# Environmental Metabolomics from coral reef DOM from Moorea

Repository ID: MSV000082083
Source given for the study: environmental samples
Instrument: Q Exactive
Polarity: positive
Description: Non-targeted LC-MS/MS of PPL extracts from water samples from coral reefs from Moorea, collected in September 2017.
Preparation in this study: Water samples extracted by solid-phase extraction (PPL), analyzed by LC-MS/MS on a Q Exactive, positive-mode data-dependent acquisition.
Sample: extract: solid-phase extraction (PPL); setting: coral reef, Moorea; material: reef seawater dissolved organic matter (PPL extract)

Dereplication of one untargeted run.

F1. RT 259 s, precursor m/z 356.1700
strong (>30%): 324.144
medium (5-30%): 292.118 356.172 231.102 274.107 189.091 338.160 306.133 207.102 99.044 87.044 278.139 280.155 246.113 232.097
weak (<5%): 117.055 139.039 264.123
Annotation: Fragment formulas: 324.144 C16H22NO6+, 292.118 C15H18NO5+, 231.102 C14H15O3+. Composition C17H26NO7+; not identified further. Estimated probability 1.00.

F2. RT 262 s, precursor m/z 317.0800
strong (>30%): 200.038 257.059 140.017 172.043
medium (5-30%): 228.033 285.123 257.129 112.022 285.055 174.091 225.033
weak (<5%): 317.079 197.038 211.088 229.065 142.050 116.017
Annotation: Likely formula C12H16N2O6S ([M+H]+, ion C12H17N2O6S+). Likely class: Carboxylic acids and derivatives. Estimated probability 0.98.
Possible structures for C12H16N2O6S [M+H]+ (probability): 0.11 COC(=O)CNC(=O)C1CSC2(C(=O)OC)CCC(=O)N12 (in silico); 0.89 not listed

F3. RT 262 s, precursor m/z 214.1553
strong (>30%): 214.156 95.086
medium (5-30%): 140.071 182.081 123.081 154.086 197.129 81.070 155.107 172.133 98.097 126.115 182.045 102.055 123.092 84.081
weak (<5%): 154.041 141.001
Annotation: Likely formula C10H19N3O2 ([M+H]+, ion C10H20N3O2+). Estimated probability 0.94.

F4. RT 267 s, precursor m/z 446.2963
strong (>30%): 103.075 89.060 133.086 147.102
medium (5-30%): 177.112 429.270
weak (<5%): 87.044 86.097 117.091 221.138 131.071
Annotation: Assigned ions: 133.086 C6H13O3+, 103.075 C5H11O2+, 89.060 C4H9O2+. Likely formula C19H40O10 ([M+NH4]+, ion C19H44NO10+). Likely class: Organooxygen compounds. Estimated probability 0.98.
Possible structures for C19H40O10 [M+NH4]+ (probability): 0.50 nonaethylene glycol monomethyl ether, COCCOCCOCCOCCOCCOCCOCCOCCOCCO; 0.50 not listed

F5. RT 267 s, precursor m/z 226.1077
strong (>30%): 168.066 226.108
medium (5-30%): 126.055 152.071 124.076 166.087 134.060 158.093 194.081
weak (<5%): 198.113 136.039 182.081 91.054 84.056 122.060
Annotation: Composition C11H16NO4+; not identified further. Estimated probability 0.99.

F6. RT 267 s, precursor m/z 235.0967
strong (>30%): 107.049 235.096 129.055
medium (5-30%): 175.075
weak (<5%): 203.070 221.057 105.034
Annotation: Assigned ions: 175.075 C11H11O2+, 129.055 C6H9O3+, 107.049 C7H7O+. Composition C13H15O4+; not identified further. Estimated probability 0.99.

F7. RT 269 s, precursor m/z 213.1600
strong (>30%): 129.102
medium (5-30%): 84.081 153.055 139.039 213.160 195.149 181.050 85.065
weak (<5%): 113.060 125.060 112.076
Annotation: Likely formula C11H20N2O2 ([M+H]+, ion C11H21N2O2+). Likely class: Carboxylic acids and derivatives. Estimated probability 0.93.

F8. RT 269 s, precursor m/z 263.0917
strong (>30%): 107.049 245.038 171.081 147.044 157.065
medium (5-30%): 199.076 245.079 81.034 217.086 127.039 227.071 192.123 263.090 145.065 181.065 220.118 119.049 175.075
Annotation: Composition C14H15O5+; not identified further. Estimated probability 1.00.

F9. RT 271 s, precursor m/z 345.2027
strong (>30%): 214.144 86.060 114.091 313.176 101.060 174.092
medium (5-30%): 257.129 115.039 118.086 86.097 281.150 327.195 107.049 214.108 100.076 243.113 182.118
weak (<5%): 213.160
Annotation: Composition C16H29N2O6+; not identified further. Likely class: Carboxylic acids and derivatives. Estimated probability 0.99.

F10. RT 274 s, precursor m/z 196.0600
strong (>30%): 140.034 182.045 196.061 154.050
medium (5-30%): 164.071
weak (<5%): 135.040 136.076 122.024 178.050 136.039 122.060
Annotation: Peaks explained: 182.045 C8H8NO4+, 154.050 C7H8NO3+, 140.034 C6H6NO3+. Likely formula C9H9NO4 ([M+H]+, ion C9H10NO4+). Likely class: Pyridines and derivatives. Estimated probability 0.97.
Possible structures for C9H9NO4 [M+H]+ (probability): 0.20 COC(=O)c1cccc(C(=O)OC)n1; 0.80 not listed

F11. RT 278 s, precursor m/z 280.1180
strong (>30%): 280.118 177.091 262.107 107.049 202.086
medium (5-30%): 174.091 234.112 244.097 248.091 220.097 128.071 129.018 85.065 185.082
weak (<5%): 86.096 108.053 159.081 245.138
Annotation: Main product ions: 262.107 C14H16NO4+, 234.112 C13H16NO3+, 202.086 C12H12NO2+, 177.091 C11H13O2+, 174.091 C11H12NO+, 107.049 C7H7O+. Composition C14H18NO5+; not identified further. Estimated probability 1.00.

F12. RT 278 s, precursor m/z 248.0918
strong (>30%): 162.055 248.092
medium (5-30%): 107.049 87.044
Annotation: Assigned ions: 162.055 C9H8NO2+, 107.049 C7H7O+. Tentative composition C13H14NO4+. Estimated probability 0.69.

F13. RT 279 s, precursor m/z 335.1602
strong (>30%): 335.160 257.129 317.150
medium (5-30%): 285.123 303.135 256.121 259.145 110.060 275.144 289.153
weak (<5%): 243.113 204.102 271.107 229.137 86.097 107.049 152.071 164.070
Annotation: Likely formula C17H22N2O5 ([M+H]+, ion C17H23N2O5+). Estimated probability 0.93.

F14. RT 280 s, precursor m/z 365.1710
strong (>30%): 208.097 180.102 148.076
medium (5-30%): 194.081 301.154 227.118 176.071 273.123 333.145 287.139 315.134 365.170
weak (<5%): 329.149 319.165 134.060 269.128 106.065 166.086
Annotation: Main product ions: 208.097 C11H14NO3+, 180.102 C10H14NO2+, 148.076 C9H10NO+. Composition C18H25N2O6+; not identified further. Estimated probability 0.99.

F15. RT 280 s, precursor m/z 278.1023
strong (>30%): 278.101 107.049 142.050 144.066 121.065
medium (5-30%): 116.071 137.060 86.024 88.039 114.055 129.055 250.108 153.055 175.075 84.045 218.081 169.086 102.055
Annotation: Composition C14H16NO5+; not identified further. Estimated probability 0.99.

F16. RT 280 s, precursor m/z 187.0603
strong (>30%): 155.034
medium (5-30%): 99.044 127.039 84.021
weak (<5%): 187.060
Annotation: Likely formula C8H10O5 ([M+H]+, ion C8H11O5+). Estimated probability 0.91.
Possible structures for C8H10O5 [M+H]+ (probability): 0.08 5,6-dimethoxybenzene-1,2,4-triol, COc1c(O)cc(O)c(O)c1OC; 0.07 3,6-dimethoxybenzene-1,2,4-triol, COc1cc(O)c(OC)c(O)c1O (in silico); 0.04 2,4-dimethoxybenzene-1,3,5-triol, COc1c(O)cc(O)c(OC)c1O; 0.04 4R-Talactone B, COC(=O)CC1=C(O)C(=O)OC1C; 0.77 not listed

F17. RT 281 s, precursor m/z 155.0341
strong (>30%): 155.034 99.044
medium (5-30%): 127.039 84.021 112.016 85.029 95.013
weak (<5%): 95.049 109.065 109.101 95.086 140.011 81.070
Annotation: Composition C7H7O4+; not identified further. Possibly formed in the source. Estimated probability 1.00.

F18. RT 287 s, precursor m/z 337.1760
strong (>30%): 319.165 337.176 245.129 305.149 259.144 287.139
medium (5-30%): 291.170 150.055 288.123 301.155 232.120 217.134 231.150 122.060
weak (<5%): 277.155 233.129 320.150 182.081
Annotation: Likely formula C17H24N2O5 ([M+H]+, ion C17H25N2O5+). Estimated probability 0.86.

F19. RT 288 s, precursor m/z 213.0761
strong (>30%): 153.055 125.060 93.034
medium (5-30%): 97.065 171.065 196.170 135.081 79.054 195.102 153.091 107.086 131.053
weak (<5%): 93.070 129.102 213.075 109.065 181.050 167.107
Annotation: Likely formula C10H12O5 ([M+H]+, ion C10H13O5+). Estimated probability 0.72.

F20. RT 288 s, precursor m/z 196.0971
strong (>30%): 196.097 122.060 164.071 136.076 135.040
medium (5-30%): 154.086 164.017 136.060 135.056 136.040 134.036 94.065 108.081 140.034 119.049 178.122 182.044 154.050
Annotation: Composition C10H14NO3+; not identified further. Estimated probability 1.00.

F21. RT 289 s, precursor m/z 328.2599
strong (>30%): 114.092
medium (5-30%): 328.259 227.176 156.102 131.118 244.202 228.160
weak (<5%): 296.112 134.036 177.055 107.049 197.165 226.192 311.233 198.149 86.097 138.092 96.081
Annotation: Likely formula C17H33N3O3 ([M+H]+, ion C17H34N3O3+). Likely class: Fatty Acyls. Estimated probability 0.90.

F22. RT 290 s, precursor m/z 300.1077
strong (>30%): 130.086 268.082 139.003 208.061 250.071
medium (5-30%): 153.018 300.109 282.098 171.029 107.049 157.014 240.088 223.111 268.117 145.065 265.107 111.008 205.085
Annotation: Likely formula C13H17NO7 ([M+H]+, ion C13H18NO7+). Likely class: Carboxylic acids and derivatives. Estimated probability 0.86.

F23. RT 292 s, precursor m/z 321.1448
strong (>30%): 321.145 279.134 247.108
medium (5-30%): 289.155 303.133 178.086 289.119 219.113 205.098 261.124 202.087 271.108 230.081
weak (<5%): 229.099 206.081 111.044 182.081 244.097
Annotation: Main product ions: 279.134 C14H19N2O4+, 247.108 C13H15N2O3+. Composition C16H21N2O5+; not identified further. Estimated probability 1.00.

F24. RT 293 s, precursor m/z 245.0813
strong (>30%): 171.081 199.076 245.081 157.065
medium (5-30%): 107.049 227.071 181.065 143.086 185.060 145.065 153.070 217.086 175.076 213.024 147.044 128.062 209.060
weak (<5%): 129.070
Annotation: Composition C14H13O4+; not identified further. Estimated probability 1.00.

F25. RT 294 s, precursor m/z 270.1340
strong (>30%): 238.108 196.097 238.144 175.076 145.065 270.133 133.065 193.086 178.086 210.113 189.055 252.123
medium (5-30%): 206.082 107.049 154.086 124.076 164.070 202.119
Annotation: Fragments: 238.108 C12H16NO4+, 196.097 C10H14NO3+, 175.076 C11H11O2+, 145.065 C10H9O+. Composition C13H20NO5+; not identified further. Estimated probability 1.00.

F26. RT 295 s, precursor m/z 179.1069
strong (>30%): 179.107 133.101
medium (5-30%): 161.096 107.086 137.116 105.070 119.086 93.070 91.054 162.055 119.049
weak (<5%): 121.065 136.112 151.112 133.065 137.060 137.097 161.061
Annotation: Composition C11H15O2+; not identified further. Estimated probability 1.00.

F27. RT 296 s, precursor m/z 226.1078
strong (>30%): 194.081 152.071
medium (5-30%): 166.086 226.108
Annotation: Likely formula C11H15NO4 ([M+H]+, ion C11H16NO4+). Estimated probability 0.91.

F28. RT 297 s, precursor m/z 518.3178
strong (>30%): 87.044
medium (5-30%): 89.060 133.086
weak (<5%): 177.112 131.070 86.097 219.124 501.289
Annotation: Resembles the [M+NH4]+ spectrum of undecaethylene glycol (OCCOCCOCCOCCOCCOCCOCCOCCOCCOCCOCCO, m/z 520.3328); the precursor differs by -H2. Formula C22H44O12, [M+NH4]+. The scaffold is a hypothesis.

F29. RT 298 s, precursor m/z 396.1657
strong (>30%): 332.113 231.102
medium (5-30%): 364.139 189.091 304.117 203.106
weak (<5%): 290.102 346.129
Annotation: Peaks explained: 364.139 C18H22NO7+, 332.113 C17H18NO6+, 231.102 C14H15O3+. Composition C19H26NO8+; not identified further. Estimated probability 0.97.
